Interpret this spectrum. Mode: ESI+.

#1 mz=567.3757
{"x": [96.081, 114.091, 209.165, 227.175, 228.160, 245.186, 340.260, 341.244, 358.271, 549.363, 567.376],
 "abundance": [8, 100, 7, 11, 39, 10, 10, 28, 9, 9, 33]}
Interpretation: Best ion formula, uncertain: C29H51N4O7+. Estimated probability 0.61. It comes off at 5.6 min.
Peak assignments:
- 96.081: C6H10N+
- 114.091: C6H12NO+
- 209.165: C12H21N2O+
- 227.175: C12H23N2O2+
- 228.160: C12H22NO3+
- 245.186: C12H25N2O3+
- 340.260: C18H34N3O3+
- 341.244: C18H33N2O4+
- 358.271: C18H36N3O4+
- 567.376: C29H51N4O7+ precursor
Ranked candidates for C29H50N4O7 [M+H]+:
- CC1CC(=O)N(CCCCCC(=O)NCCCCCC(=O)NCCCCCC(=O)NCCCCCC(=O)O)C1=O (in silico) (0.14)
- not listed (0.86)

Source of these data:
Source given for the study: Ocean Environmental Samples
Acquired on: Q Exactive
Method: Q Exactive LC-MS
Project: 220420 PlumesBlooms EnvMetabOrbi
Tags: Ocean
